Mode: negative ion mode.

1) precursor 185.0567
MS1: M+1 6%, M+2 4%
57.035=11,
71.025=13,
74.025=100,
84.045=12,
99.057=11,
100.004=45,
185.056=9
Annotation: Composition C7H9N2O4-; not identified further. Likely class: Carboxylic acids and derivatives. May be an in-source fragment. Estimated probability 1.00. tR 4.6 min. CE 57.
Fragment ions: 57.035 = C3H5O- (loss of C4H4N2O3) | 71.025 = C2H3N2O- (loss of C5H6O3) | 74.025 = C2H4NO2- (loss of C5H5NO2) | 84.045 = C4H6NO- (loss of C3H3NO3) | 99.057 = C4H7N2O- (loss of C3H2O3) | 100.004 = C3H2NO3- (loss of C4H7NO) | 185.056 = C7H9N2O4- (precursor)

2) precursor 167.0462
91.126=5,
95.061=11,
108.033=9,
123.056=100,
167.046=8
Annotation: Likely formula C7H8N2O3 ([M-H]-, ion C7H7N2O3-). Estimated probability 0.96. tR 4.9 min. CE 57.
Fragment ions: 95.061 = C5H7N2- (loss of C2O3) | 123.056 = C6H7N2O- (loss of CO2) | 167.046 = C7H7N2O3- (precursor)

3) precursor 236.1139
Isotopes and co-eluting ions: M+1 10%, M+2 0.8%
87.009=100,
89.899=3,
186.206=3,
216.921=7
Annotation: Composition C9H18NO6-; not identified further. Estimated probability 0.96. tR 5.2 min. CE 57.
Fragment ions: 87.009 = C3H3O3- (loss of C6H15NO3)

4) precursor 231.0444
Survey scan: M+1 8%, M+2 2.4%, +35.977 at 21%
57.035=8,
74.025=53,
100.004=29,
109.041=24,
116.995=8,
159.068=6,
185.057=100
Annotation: Likely formula C8H12N2O4S ([M-H]-, ion C8H11N2O4S-). Likely class: Carboxylic acids and derivatives. Estimated probability 0.82. tR 4.6 min. CE 57.
Fragment ions: 57.035 = C3H5O- (loss of C5H6N2O3S) | 74.025 = C2H4NO2- (loss of C6H7NO2S) | 100.004 = C3H2NO3- (loss of C5H9NOS) | 109.041 = C5H5N2O- (loss of C3H6O3S) | 185.057 = C7H9N2O4- (loss of CH2S)
Possible structures for C8H12N2O4S [M-H]- (probability): 2-[(3-acetyl-1,3-thiazolidine-4-carbonyl)amino]acetic acid, CC(=O)N1CSCC1C(=O)NCC(=O)O: 22% | none of these: 78%

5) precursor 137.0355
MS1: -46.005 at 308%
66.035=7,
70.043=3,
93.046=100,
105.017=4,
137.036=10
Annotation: Composition C6H5N2O2-; not identified further. Estimated probability 1.00. tR 3.5 min. CE 57.
Fragment ions: 66.035 = C4H4N- (loss of C2HNO2) | 93.046 = C5H5N2- (loss of CO2) | 137.036 = C6H5N2O2- (precursor)

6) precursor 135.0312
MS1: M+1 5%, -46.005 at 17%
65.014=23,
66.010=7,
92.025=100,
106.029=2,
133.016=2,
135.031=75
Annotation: Composition C5H3N4O-; not identified further. Likely class: Imidazopyrimidines. Estimated probability 1.00. tR 4.9 min. CE 57.
Fragment ions: 65.014 = C3HN2- (loss of C2H2N2O) | 92.025 = C4H2N3- (loss of HNCO) | 135.031 = C5H3N4O- (precursor)

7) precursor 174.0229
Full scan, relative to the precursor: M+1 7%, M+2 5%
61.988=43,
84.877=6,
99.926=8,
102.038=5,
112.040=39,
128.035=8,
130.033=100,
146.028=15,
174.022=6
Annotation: Composition C6H8NO3S-; not identified further. Likely class: Carboxylic acids and derivatives. Estimated probability 0.98. tR 3.5 min. CE 57.
Fragment ions: 102.038 = C4H8NS- (loss of C2O3) | 112.040 = C5H6NO2- (loss of CH2OS) | 128.035 = C5H6NO3- (loss of CH2S) | 130.033 = C5H8NOS- (loss of CO2) | 146.028 = C5H8NO2S- (loss of CO) | 174.022 = C6H8NO3S- (precursor)

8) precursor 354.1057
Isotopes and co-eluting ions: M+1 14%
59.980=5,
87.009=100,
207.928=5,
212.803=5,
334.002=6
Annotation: Unassigned. tR 5.1 min. CE 57.

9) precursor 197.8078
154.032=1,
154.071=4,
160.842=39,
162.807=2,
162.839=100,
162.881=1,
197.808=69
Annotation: No confident match or formula. tR 3.6 min. CE 57.

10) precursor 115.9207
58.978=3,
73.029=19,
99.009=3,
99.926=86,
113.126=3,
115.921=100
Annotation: Not annotated. tR 3.9 min. CE 57.

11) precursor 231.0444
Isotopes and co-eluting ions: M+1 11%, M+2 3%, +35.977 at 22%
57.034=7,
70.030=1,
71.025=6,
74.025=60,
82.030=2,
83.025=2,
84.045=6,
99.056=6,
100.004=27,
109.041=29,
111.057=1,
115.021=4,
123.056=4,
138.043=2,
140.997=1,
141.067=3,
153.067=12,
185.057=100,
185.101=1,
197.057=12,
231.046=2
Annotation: Composition C8H11N2O4S-; not identified further. Likely class: Carboxylic acids and derivatives. Estimated probability 0.99. tR 3.7 min. CE 57.
Fragment ions: 57.034 = C3H5O- (loss of C5H6N2O3S) | 71.025 = C2H3N2O- (loss of C6H8O3S) | 74.025 = C2H4NO2- (loss of C6H7NO2S) | 84.045 = C4H6NO- (loss of C4H5NO3S) | 99.056 = C4H7N2O- (loss of C4H4O3S) | 100.004 = C3H2NO3- (loss of C5H9NOS) | 109.041 = C5H5N2O- (loss of C3H6O3S) | 153.067 = C7H9N2O2- (loss of CH2O2S) | 185.057 = C7H9N2O4- (loss of CH2S) | 197.057 = C8H9N2O4- (loss of H2S) | 231.046 = C8H11N2O4S- (precursor)

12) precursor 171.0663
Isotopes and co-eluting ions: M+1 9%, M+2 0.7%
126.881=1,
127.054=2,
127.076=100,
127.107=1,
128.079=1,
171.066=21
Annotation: Likely formula C8H12O4 ([M-H]-, ion C8H11O4-). Estimated probability 0.99. tR 4.6 min. CE 57.
Fragment ions: 127.076 = C7H11O2- (loss of CO2) | 171.066 = C8H11O4- (precursor)

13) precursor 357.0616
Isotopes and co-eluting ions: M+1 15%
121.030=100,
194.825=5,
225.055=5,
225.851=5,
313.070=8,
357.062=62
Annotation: Likely formula C18H14O8 ([M-H]-, ion C18H13O8-). Estimated probability 0.97. tR 4.2 min. CE 57.
Fragment ions: 121.030 = C7H5O2- | 225.055 = C14H9O3- (loss of C4H4O5) | 357.062 = C18H13O8- (precursor)
Possible structures for C18H14O8 [M-H]- (probability): 4-[2-(4-carboxybenzoyl)oxyethoxycarbonyl]benzoic acid, O=C(O)c1ccc(C(=O)OCCOC(=O)c2ccc(C(=O)O)cc2)cc1: 30% | 3-[2-(3-carboxybenzoyl)oxyethoxycarbonyl]benzoic acid, O=C(O)c1cccc(C(=O)OCCOC(=O)c2cccc(C(=O)O)c2)c1: 5% | none of these: 65%

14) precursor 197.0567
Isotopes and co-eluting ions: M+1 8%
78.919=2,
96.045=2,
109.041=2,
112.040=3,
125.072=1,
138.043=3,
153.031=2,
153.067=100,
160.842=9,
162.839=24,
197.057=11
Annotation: Tentative composition C8H9N2O4-. Estimated probability 0.75. tR 4.1 min. CE 57.
Fragment ions: 153.067 = C7H9N2O2- (loss of CO2) | 197.057 = C8H9N2O4- (precursor)

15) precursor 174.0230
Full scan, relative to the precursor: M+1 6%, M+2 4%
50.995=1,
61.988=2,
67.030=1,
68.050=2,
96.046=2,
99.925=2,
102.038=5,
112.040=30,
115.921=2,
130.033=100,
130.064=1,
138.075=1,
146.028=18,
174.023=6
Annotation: Likely formula C6H9NO3S ([M-H]-, ion C6H8NO3S-). Likely class: Carboxylic acids and derivatives. Estimated probability 0.91. tR 4.6 min. CE 57.
Fragment ions: 102.038 = C4H8NS- (loss of C2O3) | 112.040 = C5H6NO2- (loss of CH2OS) | 130.033 = C5H8NOS- (loss of CO2) | 146.028 = C5H8NO2S- (loss of CO) | 174.023 = C6H8NO3S- (precursor)
Possible structures for C6H9NO3S [M-H]- (probability): 3-formamidothiolane-3-carboxylic acid, O=CNC1(C(=O)O)CCSC1: 23% | 5-methyl-6-oxothiomorpholine-3-carboxylic acid, CC1NC(C(=O)O)CSC1=O: 4% | O=CN1CC(S)CC1C(=O)O (in silico): 3% | none of these: 70%

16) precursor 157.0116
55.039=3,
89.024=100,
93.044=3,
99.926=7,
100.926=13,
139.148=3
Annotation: No confident match or formula. tR 3.5 min. CE 57.

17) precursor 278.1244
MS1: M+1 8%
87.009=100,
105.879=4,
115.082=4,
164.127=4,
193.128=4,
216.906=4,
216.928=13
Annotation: Composition C11H20NO7-; not identified further. Estimated probability 0.94. tR 5.2 min. CE 57.
Fragment ions: 87.009 = C3H3O3- (loss of C8H17NO4)

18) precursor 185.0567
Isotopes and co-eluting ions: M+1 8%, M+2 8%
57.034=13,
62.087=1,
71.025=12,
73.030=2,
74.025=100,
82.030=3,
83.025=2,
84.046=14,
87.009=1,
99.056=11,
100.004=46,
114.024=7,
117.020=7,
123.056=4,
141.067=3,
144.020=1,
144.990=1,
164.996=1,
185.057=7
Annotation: Composition C7H9N2O4-; not identified further. Likely class: Carboxylic acids and derivatives. May be an in-source fragment. Estimated probability 1.00. tR 3.8 min. CE 57.
Fragment ions: 57.034 = C3H5O- (loss of C4H4N2O3) | 71.025 = C2H3N2O- (loss of C5H6O3) | 74.025 = C2H4NO2- (loss of C5H5NO2) | 84.046 = C4H6NO- (loss of C3H3NO3) | 99.056 = C4H7N2O- (loss of C3H2O3) | 100.004 = C3H2NO3- (loss of C4H7NO) | 117.020 = C4H5O4- (loss of C3H4N2) | 185.057 = C7H9N2O4- (precursor)

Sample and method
Organism: Homo sapiens
Acquired on: Thermo Q Exactive HF hybrid Orbitrap
Study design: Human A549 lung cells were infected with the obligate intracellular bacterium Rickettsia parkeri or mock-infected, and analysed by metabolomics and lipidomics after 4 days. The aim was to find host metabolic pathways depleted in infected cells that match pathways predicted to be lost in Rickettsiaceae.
Sample metadata: treatment: mock infection (DMEM only); strain: A549; time: 4 days; material: A549 cells; genotype: Human
Dataset: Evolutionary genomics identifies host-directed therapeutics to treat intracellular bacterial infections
